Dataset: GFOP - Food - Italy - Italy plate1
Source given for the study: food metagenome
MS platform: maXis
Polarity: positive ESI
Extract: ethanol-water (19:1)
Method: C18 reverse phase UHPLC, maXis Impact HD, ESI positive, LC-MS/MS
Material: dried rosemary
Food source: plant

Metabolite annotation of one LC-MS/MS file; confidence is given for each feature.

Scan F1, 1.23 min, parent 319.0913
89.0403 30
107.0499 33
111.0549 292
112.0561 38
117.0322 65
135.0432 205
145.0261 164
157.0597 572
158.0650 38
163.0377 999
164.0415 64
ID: Likely formula C15H14N2O6 ([M+H]+, ion C15H15N2O6+). (p = 0.92).
Peak formulas, by exact mass: 111.0549 = C5H7N2O+ | 117.0322 = C8H5O+ | 135.0432 = C8H7O2+ | 157.0597 = C6H9N2O3+ | 163.0377 = C9H7O3+
Possible structures for C15H14N2O6 [M+H]+ (probability): O=C(C=Cc1ccc(O)c(O)c1)OC(Cc1cnc[nH]1)C(=O)O (in silico) 0.19 | none of these 0.81

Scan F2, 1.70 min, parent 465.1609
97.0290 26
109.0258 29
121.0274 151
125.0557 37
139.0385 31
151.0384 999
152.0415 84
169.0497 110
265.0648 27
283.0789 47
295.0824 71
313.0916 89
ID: Likely formula C19H28O13 ([M+H]+, ion C19H29O13+). Likely class: Tannins. (p = 0.98).
Peak formulas, by exact mass: 121.0274 = C7H5O2+ | 151.0384 = C8H7O3+ | 169.0497 = C8H9O4+ | 283.0789 = C13H15O7+ | 313.0916 = C14H17O8+

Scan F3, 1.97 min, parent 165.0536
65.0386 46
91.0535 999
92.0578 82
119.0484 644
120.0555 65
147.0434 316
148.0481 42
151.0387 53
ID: The ion is C9H9O3+. Likely class: Cinnamic acids and derivatives. (p = 1.00).
Peak formulas, by exact mass: 65.0386 = C5H5+ | 91.0535 = C7H7+ (loss of C2H2O3) | 119.0484 = C8H7O+ (loss of CH2O2) | 147.0434 = C9H7O2+ (loss of H2O) | 151.0387 = C8H7O3+ (loss of CH2)

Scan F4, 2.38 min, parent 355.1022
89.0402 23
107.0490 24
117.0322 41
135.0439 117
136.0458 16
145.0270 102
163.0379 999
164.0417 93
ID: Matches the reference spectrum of Chlorogenic Acid. Formula C16H18O9, ion [M+H]+, structure C(=O)(O)C1(O)CC(O)C(O)C(OC(=O)C=Cc2ccc(O)c(O)c2)C1. Ambiguous: Cryptochlorogenic acid (O=C(C=Cc1ccc(O)c(O)c1)OC1C(O)CC(O)(C(=O)O)CC1O) fits too. Belongs to Organic oxygen compounds > Organooxygen compounds.
Peak formulas, by exact mass: 117.0322 = C8H5O+ | 135.0439 = C8H7O2+ | 145.0270 = C9H5O2+ | 163.0379 = C9H7O3+

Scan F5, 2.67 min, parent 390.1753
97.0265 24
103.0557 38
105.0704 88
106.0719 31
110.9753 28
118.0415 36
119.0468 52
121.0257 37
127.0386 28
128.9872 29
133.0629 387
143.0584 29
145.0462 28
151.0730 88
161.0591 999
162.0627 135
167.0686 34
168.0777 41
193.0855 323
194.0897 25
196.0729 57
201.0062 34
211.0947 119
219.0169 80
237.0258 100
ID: Syringin, C17H24O9, [M+NH4]+, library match (level 2). SMILES OC1C(Oc2c(OC)cc(C=CCO)cc2OC)OC(CO)C(O)C1O Isomers are not excluded. Belongs to Organooxygen compounds.
Peak formulas, by exact mass: 105.0704 = C8H9+ | 127.0386 = C6H7O3+ | 161.0591 = C10H9O2+ | 167.0686 = C9H11O3+ | 193.0855 = C11H13O3+ | 211.0947 = C11H15O4+

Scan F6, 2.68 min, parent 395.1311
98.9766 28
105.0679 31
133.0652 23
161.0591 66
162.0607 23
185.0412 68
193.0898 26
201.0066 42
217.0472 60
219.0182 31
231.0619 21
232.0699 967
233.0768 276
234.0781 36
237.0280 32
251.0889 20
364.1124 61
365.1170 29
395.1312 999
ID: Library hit: Syringin; C17H24O9; [M+Na]+; COc1cc(C=CCO)cc(OC)c1OC1OC(CO)C(O)C(O)C1O. Stereochemistry is not determined. (Organic oxygen compounds > Organooxygen compounds).
Peak formulas, by exact mass: 185.0412 = C6H10NaO5+ | 217.0472 = C10H10NaO4+ | 231.0619 = C11H12NaO4+ | 232.0699 = C11H13NaO4+• | 233.0768 = C11H14NaO4+ | 251.0889 = C11H16NaO5+ | 395.1312 = C17H24NaO9+ precursor

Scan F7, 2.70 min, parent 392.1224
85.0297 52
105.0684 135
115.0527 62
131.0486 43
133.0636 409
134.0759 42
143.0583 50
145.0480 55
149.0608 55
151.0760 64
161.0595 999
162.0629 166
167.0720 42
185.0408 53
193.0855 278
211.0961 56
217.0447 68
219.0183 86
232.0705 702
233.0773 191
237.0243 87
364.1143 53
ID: No confident match or formula.

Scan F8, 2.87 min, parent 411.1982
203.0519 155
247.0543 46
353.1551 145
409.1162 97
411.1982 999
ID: Likely formula C19H32O8 ([M+Na]+, ion C19H32NaO8+). (p = 0.93).
Peak formulas, by exact mass: 203.0519 = C6H12NaO6+ | 353.1551 = C16H26NaO7+ (loss of C3H6O) | 411.1982 = C19H32NaO8+ precursor
Possible structures for C19H32O8 [M+Na]+ (probability): CC(=O)CC(O)C1=C(C)CC(OC2OC(CO)C(O)C(O)C2O)CC1(C)C (in silico) 0.09 | Dihydroroseoside, CC(C=CC1(O)C(C)CC(=O)CC1(C)C)OC1OC(CO)C(O)C(O)C1O 0.04 | none of these 0.87

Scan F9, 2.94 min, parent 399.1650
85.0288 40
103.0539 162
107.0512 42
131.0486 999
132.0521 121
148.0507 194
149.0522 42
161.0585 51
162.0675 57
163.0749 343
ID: Likely formula C19H26O9 ([M+H]+, ion C19H27O9+). (p = 0.93).
Peak formulas, by exact mass: 103.0539 = C8H7+ | 131.0486 = C9H7O+ | 148.0507 = C9H8O2+• | 161.0585 = C10H9O2+ | 163.0749 = C10H11O2+

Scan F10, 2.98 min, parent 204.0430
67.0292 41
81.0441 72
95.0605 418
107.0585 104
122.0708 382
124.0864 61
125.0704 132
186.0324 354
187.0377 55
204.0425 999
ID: Likely formula C6H9N3O3S ([M+H]+, ion C6H10N3O3S+). (p = 0.90).
Peak formulas, by exact mass: 67.0292 = C3H3N2+ | 81.0441 = C4H5N2+ | 95.0605 = C5H7N2+ | 122.0708 = C6H8N3+ (loss of H2O3S) | 124.0864 = C6H10N3+ (loss of SO3) | 125.0704 = C6H9N2O+ (loss of HNO2S) | 186.0324 = C6H8N3O2S+ (loss of H2O) | 204.0425 = C6H10N3O3S+ precursor

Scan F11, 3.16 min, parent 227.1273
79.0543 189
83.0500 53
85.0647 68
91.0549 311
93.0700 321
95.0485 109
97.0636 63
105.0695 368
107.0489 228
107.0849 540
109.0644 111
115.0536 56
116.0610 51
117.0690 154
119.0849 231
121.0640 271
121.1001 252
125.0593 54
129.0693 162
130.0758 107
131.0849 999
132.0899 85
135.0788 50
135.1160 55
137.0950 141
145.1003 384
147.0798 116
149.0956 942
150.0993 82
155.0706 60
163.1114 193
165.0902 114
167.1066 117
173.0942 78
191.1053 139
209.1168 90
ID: [M+H]+, C12H18O4, O=C(O)CC1CCC(=O)C1CC=CCCO, 12-hydroxyjasmonic acid [level 2] Regioisomers cannot be ruled out by MS2. Compound class: Lipids and lipid-like molecules / Fatty Acyls.
Peak formulas, by exact mass: 79.0543 = C6H7+ | 85.0647 = C5H9O+ from *CC=CCCO | 93.0700 = C7H9+ | 95.0485 = C6H7O+ | 97.0636 = C6H9O+ | 105.0695 = C8H9+ | 107.0489 = C7H7O+ | 107.0849 = C8H11+ | 109.0644 = C7H9O+ | 115.0536 = C9H7+ | 117.0690 = C9H9+ | 119.0849 = C9H11+ | 121.0640 = C8H9O+ | 121.1001 = C9H13+ | 125.0593 = C7H9O2+ | 129.0693 = C10H9+ (loss of C2H10O4) | 131.0849 = C10H11+ (loss of C2H8O4) | 135.1160 = C10H15+ (loss of C2H4O4) | 137.0950 = C9H13O+ (loss of C3H6O3) | 145.1003 = C11H13+ (loss of CH6O4) | 147.0798 = C10H11O+ (loss of C2H8O3) | 149.0956 = C10H13O+ (loss of C2H6O3) | 155.0706 = C8H11O3+ from *CC1C(=O)CCC1CC(=O)O | 163.1114 = C11H15O+ (loss of CH2O2 + H2O) | 165.0902 = C10H13O2+ (loss of C2H6O2) | 167.1066 = C10H15O2+ from *C1CCC(=O)C1CC=CCCO | 191.1053 = C12H15O2+ (loss of 2 H2O) | 209.1168 = C12H17O3+ (loss of H2O)

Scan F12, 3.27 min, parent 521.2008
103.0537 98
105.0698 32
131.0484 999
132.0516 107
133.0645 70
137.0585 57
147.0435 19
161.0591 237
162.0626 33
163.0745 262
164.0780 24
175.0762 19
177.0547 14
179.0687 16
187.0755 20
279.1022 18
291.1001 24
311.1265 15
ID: The ion is C26H33O11+. (p = 1.00).
Peak formulas, by exact mass: 103.0537 = C8H7+ | 131.0484 = C9H7O+ | 133.0645 = C9H9O+ | 137.0585 = C8H9O2+ | 161.0591 = C10H9O2+ | 163.0745 = C10H11O2+

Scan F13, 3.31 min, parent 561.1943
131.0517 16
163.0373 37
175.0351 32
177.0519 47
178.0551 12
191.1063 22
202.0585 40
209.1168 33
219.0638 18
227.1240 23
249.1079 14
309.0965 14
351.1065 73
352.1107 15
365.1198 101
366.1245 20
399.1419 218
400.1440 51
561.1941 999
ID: Likely formula C26H34O12 ([M+Na]+, ion C26H34NaO12+). Likely class: Lignan glycosides. (p = 0.96).
Peak formulas, by exact mass: 175.0351 = C8H8NaO3+ | 177.0519 = C8H10NaO3+ | 191.1063 = C12H15O2+ | 202.0585 = C10H11NaO3+• | 209.1168 = C12H17O3+ | 219.0638 = C12H11O4+ | 227.1240 = C10H20NaO4+ | 249.1079 = C12H18NaO4+ | 309.0965 = C15H17O7+ | 351.1065 = C17H19O8+ | 561.1941 = C26H34NaO12+ precursor
Possible structures for C26H34O12 [M+Na]+ (probability): Citrusin A, COc1cc(C=CCO)ccc1OC(CO)C(O)c1ccc(OC2OC(CO)C(O)C(O)C2O)c(OC)c1 0.45 | COc1cc(C(O)C(COC2OC(CO)C(O)C(O)C2O)Oc2ccc(C=CCO)cc2OC)ccc1O 0.04 | COc1ccc(C=CCO)cc1OC(CO)C(O)c1ccc(OC2OC(CO)C(O)C(O)C2O)c(OC)c1 0.03 | none of these 0.48

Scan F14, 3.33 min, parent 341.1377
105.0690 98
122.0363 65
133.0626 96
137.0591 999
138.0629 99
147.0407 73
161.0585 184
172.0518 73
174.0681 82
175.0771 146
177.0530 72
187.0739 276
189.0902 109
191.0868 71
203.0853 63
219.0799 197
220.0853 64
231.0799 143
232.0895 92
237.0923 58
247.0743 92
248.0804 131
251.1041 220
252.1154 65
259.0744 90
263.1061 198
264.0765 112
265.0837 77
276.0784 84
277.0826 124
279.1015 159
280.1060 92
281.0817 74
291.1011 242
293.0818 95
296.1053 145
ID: The ion is C20H21O5+. (p = 1.00).
Peak formulas, by exact mass: 105.0690 = C8H9+ | 137.0591 = C8H9O2+ | 161.0585 = C10H9O2+ | 177.0530 = C10H9O3+ | 187.0739 = C12H11O2+ | 189.0902 = C12H13O2+ | 203.0853 = C16H11+ | 219.0799 = C16H11O+ | 231.0799 = C17H11O+ | 247.0743 = C17H11O2+ (loss of C3H10O3) | 259.0744 = C18H11O2+ (loss of C2H10O3) | 263.1061 = C18H15O2+ (loss of C2H6O3) | 264.0765 = C17H12O3+• | 265.0837 = C17H13O3+ (loss of C3H8O2) | 279.1015 = C18H15O3+ (loss of C2H6O2) | 291.1011 = C19H15O3+ (loss of CH6O2)

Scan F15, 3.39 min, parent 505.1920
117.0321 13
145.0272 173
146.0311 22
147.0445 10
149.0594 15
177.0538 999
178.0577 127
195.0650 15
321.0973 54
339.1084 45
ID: Likely formula C22H32O13 ([M+H]+, ion C22H33O13+). (p = 0.99).
Peak formulas, by exact mass: 145.0272 = C9H5O2+ | 177.0538 = C10H9O3+
Possible structures for C22H32O13 [M+H]+ (probability): COc1cc(C=CC(=O)OCC2OC(OCC(O)C(O)C(O)C(C)O)C(O)C(O)C2O)ccc1O (in silico) 0.20 | none of these 0.80

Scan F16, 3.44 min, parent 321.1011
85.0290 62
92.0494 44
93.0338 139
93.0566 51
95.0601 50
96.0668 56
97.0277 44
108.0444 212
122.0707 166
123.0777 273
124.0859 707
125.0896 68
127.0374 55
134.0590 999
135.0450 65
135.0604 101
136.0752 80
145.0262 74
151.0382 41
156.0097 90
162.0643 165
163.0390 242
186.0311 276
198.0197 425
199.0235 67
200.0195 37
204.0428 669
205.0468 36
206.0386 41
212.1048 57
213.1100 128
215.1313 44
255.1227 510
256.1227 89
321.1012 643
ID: [M+H]+ of N4-Acetylsulfamethazine (C14H16N4O3S); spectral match. CC(=O)Nc1ccc(S(=O)(=O)Nc2nc(C)cc(C)n2)cc1. Belongs to Benzenoids > Benzene and substituted derivatives.
Peak formulas, by exact mass: 122.0707 = C6H8N3+ from *Nc1nc(C)cc(C)n1 | 123.0777 = C6H9N3+• | 124.0859 = C6H10N3+ from *Nc1nc(C)cc(C)n1 | 134.0590 = C8H8NO+ from *c1ccc(NC(C)=O)cc1 | 136.0752 = C8H10NO+ from *c1ccc(NC(C)=O)cc1 | 186.0311 = C11H6O3+• | 198.0197 = C6H6N4O2S+• | 204.0428 = C6H10N3O3S+ | 255.1227 = C14H15N4O+ (loss of H2O2S) | 321.1012 = C14H17N4O3S+ precursor

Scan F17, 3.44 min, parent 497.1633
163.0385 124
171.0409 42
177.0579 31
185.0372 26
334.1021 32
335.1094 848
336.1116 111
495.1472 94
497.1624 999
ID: Likely formula C21H30O12 ([M+Na]+, ion C21H30NaO12+). (p = 0.82).
Peak formulas, by exact mass: 163.0385 = C9H7O3+ | 171.0409 = C9H8NaO2+ | 335.1094 = C15H20NaO7+ | 497.1624 = C21H30NaO12+ precursor

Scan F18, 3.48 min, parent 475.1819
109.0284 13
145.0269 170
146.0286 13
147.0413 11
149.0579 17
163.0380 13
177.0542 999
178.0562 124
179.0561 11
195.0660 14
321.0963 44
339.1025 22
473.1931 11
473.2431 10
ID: Likely formula C21H30O12 ([M+H]+, ion C21H31O12+). Likely class: Fatty Acyls. (p = 0.99).
Peak formulas, by exact mass: 145.0269 = C9H5O2+ | 177.0542 = C10H9O3+
